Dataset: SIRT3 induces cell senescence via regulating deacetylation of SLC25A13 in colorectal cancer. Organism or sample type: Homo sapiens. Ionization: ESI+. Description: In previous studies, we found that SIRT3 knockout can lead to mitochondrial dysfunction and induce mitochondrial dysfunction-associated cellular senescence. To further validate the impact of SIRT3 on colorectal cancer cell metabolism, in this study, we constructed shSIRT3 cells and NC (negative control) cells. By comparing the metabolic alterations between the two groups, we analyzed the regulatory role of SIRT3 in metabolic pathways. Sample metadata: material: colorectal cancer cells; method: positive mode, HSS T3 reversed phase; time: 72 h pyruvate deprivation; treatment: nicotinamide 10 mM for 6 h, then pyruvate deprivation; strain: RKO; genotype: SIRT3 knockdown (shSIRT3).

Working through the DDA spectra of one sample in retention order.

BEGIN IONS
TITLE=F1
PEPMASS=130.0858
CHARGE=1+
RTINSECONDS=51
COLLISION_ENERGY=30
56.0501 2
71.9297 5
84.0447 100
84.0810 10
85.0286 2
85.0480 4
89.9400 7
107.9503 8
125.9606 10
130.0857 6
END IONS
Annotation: Ion formula C6H12NO2+; adduct and structure open. Confidence 1.00.
Peak formulas, by exact mass: 130.0857 C6H12NO2+ precursor | 84.0810 C5H10N+ loss of CH2O2 | 84.0447 C4H6NO+ loss of C2H6O

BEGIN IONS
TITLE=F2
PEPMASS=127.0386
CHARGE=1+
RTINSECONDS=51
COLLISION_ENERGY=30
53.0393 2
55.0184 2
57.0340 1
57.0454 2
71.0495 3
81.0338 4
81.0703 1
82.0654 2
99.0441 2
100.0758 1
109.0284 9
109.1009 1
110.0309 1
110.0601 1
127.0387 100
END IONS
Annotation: Ion formula C6H7O3+; adduct and structure open. Confidence 1.00.
Peak formulas, by exact mass: 127.0387 C6H7O3+ precursor | 109.0284 C6H5O2+ loss of H2O | 99.0441 C5H7O2+ loss of CO | 81.0338 C5H5O+ loss of CH2O2 | 71.0495 C4H7O+ loss of C2O2 | 57.0340 C3H5O+ loss of C3H2O2 | 55.0184 C3H3O+ loss of C3H4O2 | 53.0393 C4H5+ loss of C2H2O3

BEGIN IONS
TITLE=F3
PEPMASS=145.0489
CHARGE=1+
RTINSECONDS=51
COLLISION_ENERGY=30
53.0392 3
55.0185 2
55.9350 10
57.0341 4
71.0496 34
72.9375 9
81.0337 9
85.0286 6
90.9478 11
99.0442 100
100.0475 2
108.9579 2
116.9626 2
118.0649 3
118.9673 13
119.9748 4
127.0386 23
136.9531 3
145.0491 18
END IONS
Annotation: Ion formula C6H9O4+; adduct and structure open. Confidence 1.00.
Peak formulas, by exact mass: 145.0491 C6H9O4+ precursor | 127.0386 C6H7O3+ loss of H2O | 99.0442 C5H7O2+ loss of CH2O2 | 85.0286 C4H5O2+ loss of C2H4O2 | 81.0337 C5H5O+ loss of CH2O2 + H2O | 71.0496 C4H7O+ loss of C2H2O3 | 57.0341 C3H5O+ loss of C3H4O3

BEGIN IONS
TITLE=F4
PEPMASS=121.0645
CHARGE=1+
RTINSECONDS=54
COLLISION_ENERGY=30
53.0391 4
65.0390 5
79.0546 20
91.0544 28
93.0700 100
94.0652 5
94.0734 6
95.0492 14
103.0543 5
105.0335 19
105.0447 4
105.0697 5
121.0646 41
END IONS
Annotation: Ion formula C8H9O+; adduct and structure open. Class: Benzene and substituted derivatives. Confidence 1.00.
Peak formulas, by exact mass: 121.0646 C8H9O+ precursor | 105.0335 C7H5O+ loss of CH4 | 103.0543 C8H7+ loss of H2O | 95.0492 C6H7O+ loss of C2H2 | 93.0700 C7H9+ loss of CO | 91.0544 C7H7+ loss of CH2O | 79.0546 C6H7+ loss of C2H2O | 65.0390 C5H5+ loss of C3H4O

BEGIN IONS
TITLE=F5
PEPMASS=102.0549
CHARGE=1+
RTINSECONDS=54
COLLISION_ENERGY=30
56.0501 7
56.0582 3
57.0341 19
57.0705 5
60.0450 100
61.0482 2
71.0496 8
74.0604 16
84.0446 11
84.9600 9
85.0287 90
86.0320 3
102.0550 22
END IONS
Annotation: Ion formula C4H8NO2+; adduct and structure open. Confidence 0.99.
Peak formulas, by exact mass: 102.0550 C4H8NO2+ precursor | 85.0287 C4H5O2+ loss of NH3 | 84.0446 C4H6NO+ loss of H2O | 74.0604 C3H8NO+ loss of CO | 60.0450 C2H6NO+ loss of C2H2O | 57.0341 C3H5O+ loss of CH3NO | 56.0501 C3H6N+ loss of CH2O2

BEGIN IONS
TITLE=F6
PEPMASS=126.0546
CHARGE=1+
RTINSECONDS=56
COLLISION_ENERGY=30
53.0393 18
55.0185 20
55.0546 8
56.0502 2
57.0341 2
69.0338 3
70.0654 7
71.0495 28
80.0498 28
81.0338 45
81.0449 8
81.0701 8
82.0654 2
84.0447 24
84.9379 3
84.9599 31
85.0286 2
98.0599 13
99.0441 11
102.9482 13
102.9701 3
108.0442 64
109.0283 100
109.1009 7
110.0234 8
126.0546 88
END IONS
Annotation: Ion formula C6H8NO2+; adduct and structure open. Confidence 0.99.
Peak formulas, by exact mass: 126.0546 C6H8NO2+ precursor | 110.0234 C5H4NO2+ loss of CH4 | 109.0283 C6H5O2+ loss of NH3 | 108.0442 C6H6NO+ loss of H2O | 99.0441 C5H7O2+ loss of HCN | 98.0599 C5H8NO+ loss of CO | 84.0447 C4H6NO+ loss of C2H2O | 81.0338 C5H5O+ loss of CH3NO | 80.0498 C5H6N+ loss of CH2O2 | 71.0495 C4H7O+ loss of C2HNO | 70.0654 C4H8N+ loss of C2O2 | 55.0546 C4H7+ loss of C2HNO2 | 55.0185 C3H3O+ loss of C3H5NO | 53.0393 C4H5+ loss of C2H3NO2

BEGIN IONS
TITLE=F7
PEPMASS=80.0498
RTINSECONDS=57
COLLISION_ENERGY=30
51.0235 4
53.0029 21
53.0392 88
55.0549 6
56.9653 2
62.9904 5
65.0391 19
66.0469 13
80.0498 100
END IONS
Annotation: Unassigned.

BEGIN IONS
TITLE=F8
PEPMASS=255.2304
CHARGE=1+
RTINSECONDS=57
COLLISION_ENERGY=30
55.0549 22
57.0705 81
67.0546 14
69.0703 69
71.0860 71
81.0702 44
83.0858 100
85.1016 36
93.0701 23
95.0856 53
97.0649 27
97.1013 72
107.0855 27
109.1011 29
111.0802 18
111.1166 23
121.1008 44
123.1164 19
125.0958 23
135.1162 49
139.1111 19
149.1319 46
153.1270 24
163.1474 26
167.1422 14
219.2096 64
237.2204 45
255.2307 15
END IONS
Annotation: Ion formula C16H31O2+; adduct and structure open. Class: Fatty Acyls. Confidence 1.00.
Peak formulas, by exact mass: 255.2307 C16H31O2+ precursor | 237.2204 C16H29O+ loss of H2O | 219.2096 C16H27+ loss of 2 H2O | 167.1422 C11H19O+ loss of C5H12O | 153.1270 C10H17O+ loss of C6H14O | 139.1111 C9H15O+ loss of C7H16O | 135.1162 C10H15+ loss of C6H16O2 | 125.0958 C8H13O+ loss of C8H18O | 123.1164 C9H15+ loss of C7H16O2 | 121.1008 C9H13+ loss of C7H18O2 | 111.1166 C8H15+ loss of C8H16O2 | 111.0802 C7H11O+ loss of C9H20O | 109.1011 C8H13+ loss of C8H18O2 | 107.0855 C8H11+ loss of C8H20O2 | 97.1013 C7H13+ loss of C9H18O2 | 97.0649 C6H9O+ loss of C10H22O | 95.0856 C7H11+ loss of C9H20O2 | 93.0701 C7H9+ loss of C9H22O2 | 85.1016 C6H13+ loss of C10H18O2 | 83.0858 C6H11+ loss of C10H20O2 | 81.0702 C6H9+ loss of C10H22O2 | 71.0860 C5H11+ loss of C11H20O2 | 69.0703 C5H9+ loss of C11H22O2 | 67.0546 C5H7+ loss of C11H24O2 | 57.0705 C4H9+ loss of C12H22O2 | 55.0549 C4H7+

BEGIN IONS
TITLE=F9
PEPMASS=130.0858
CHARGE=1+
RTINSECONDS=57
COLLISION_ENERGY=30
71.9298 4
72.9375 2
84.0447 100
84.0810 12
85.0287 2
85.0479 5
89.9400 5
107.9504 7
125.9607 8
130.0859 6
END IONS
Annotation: Ion formula C6H12NO2+; adduct and structure open. Confidence 1.00.
Peak formulas, by exact mass: 130.0859 C6H12NO2+ precursor | 84.0810 C5H10N+ loss of CH2O2 | 84.0447 C4H6NO+ loss of C2H6O

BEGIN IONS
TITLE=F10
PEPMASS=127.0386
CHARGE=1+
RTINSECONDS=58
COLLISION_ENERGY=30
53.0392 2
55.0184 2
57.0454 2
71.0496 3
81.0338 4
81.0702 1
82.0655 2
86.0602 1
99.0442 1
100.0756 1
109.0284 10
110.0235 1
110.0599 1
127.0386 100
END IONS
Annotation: Ion formula C6H7O3+; adduct and structure open. Confidence 1.00.
Peak formulas, by exact mass: 127.0386 C6H7O3+ precursor | 109.0284 C6H5O2+ loss of H2O | 99.0442 C5H7O2+ loss of CO | 81.0338 C5H5O+ loss of CH2O2 | 71.0496 C4H7O+ loss of C2O2 | 55.0184 C3H3O+ loss of C3H4O2 | 53.0392 C4H5+ loss of C2H2O3

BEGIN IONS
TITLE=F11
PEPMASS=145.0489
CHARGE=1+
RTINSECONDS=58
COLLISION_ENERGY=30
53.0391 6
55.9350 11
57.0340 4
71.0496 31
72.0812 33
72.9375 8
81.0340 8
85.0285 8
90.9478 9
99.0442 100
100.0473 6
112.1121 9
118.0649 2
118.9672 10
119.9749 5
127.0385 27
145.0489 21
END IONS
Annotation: Ion formula C6H9O4+; adduct and structure open. Confidence 1.00.
Peak formulas, by exact mass: 145.0489 C6H9O4+ precursor | 127.0385 C6H7O3+ loss of H2O | 99.0442 C5H7O2+ loss of CH2O2 | 85.0285 C4H5O2+ loss of C2H4O2 | 81.0340 C5H5O+ loss of CH2O2 + H2O | 71.0496 C4H7O+ loss of C2H2O3 | 57.0340 C3H5O+ loss of C3H4O3 | 53.0391 C4H5+ loss of C2H4O4

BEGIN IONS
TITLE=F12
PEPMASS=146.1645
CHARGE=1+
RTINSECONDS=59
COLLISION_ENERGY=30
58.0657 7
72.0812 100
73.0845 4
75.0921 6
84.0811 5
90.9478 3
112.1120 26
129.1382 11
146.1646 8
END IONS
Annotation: [M+H]+ of spermidine (C7H19N3); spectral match. NCCCCNCCCN. (Organonitrogen compounds).
Peak formulas, by exact mass: 146.1646 C7H20N3+ precursor | 129.1382 C7H17N2+ loss of NH3 | 75.0921 C3H11N2+ loss of C4H9N | 72.0812 C4H10N+ loss of C3H10N2 | 58.0657 C3H8N+ loss of C4H12N2

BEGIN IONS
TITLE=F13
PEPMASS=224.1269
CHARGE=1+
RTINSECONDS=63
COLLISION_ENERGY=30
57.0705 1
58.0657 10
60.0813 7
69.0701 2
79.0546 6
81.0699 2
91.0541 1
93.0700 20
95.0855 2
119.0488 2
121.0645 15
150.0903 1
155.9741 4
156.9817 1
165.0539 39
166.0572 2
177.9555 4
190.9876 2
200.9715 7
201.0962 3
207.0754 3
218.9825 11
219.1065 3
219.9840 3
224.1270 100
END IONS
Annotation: Ion formula C12H18NO3+; adduct and structure open. Confidence 1.00.
Peak formulas, by exact mass: 224.1270 C12H18NO3+ precursor | 165.0539 C9H9O3+ loss of C3H9N | 121.0645 C8H9O+ loss of C4H9NO2 | 119.0488 C8H7O+ loss of C4H11NO2 | 95.0855 C7H11+ loss of C5H7NO3 | 93.0700 C7H9+ loss of C5H9NO3 | 81.0699 C6H9+ loss of C6H9NO3 | 79.0546 C6H7+ loss of C6H11NO3 | 60.0813 C3H10N+ loss of C9H8O3 | 58.0657 C3H8N+ loss of C9H10O3

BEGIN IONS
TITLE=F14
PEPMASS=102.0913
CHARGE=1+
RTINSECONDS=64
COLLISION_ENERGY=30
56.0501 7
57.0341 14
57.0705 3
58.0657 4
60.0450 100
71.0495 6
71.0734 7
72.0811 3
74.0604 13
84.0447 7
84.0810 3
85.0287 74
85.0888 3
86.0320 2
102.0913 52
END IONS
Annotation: Ion formula C5H12NO+; adduct and structure open. Confidence 0.90.
Peak formulas, by exact mass: 102.0913 C5H12NO+ precursor | 74.0604 C3H8NO+ loss of C2H4 | 71.0495 C4H7O+ loss of CH5N | 60.0450 C2H6NO+ loss of C3H6 | 57.0341 C3H5O+ loss of C2H7N | 56.0501 C3H6N+ loss of C2H6O

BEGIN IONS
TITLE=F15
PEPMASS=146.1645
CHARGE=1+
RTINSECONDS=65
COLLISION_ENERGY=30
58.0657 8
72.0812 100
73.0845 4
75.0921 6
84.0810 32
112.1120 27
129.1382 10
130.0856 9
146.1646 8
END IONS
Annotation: Level 2: spermidine | C7H19N3 | [M+H]+ | C(CCCN)NCCCN. Class: Organic nitrogen compounds / Organonitrogen compounds.
Peak formulas, by exact mass: 146.1646 C7H20N3+ precursor | 129.1382 C7H17N2+ loss of NH3 | 75.0921 C3H11N2+ loss of C4H9N | 72.0812 C4H10N+ loss of C3H10N2 | 58.0657 C3H8N+ loss of C4H12N2

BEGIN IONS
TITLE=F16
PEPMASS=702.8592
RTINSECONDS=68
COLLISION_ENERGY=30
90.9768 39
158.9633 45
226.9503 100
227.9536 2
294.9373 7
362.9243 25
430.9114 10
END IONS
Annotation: Unassigned.

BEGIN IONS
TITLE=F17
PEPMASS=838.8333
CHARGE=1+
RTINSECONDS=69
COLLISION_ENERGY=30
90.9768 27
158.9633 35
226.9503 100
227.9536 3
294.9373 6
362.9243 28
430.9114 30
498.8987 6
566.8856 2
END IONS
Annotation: No confident match or formula.

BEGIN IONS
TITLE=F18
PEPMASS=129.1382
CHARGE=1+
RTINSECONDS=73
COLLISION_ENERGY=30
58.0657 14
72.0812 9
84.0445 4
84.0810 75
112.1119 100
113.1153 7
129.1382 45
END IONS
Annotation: Ion formula C7H17N2+; adduct and structure open. Class: Organonitrogen compounds. Confidence 1.00.
Peak formulas, by exact mass: 129.1382 C7H17N2+ precursor | 112.1119 C7H14N+ loss of NH3 | 84.0810 C5H10N+ loss of C2H7N | 72.0812 C4H10N+ loss of C3H7N | 58.0657 C3H8N+ loss of C4H9N

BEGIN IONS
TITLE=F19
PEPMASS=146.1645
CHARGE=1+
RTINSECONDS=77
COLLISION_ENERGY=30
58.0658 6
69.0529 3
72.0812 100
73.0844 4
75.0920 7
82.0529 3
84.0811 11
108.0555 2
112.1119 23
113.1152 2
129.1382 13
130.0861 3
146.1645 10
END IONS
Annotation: Level 2: spermidine | C7H19N3 | [M+H]+ | NCCCCNCCCN. (Organic nitrogen compounds / Organonitrogen compounds).
Peak formulas, by exact mass: 146.1645 C7H20N3+ precursor | 129.1382 C7H17N2+ loss of NH3 | 75.0920 C3H11N2+ loss of C4H9N | 72.0812 C4H10N+ loss of C3H10N2 | 58.0658 C3H8N+ loss of C4H12N2

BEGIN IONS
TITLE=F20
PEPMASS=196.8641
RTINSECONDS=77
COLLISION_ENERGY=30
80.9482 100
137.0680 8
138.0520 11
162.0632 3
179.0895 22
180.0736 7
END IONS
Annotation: No annotation.

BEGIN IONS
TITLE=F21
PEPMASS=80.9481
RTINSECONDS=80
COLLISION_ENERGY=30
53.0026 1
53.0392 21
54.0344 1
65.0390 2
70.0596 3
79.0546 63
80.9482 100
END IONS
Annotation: Unknown.

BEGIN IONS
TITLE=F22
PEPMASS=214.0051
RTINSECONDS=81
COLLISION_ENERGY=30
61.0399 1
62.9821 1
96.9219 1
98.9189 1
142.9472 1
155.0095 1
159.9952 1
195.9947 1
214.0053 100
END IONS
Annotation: No annotation.
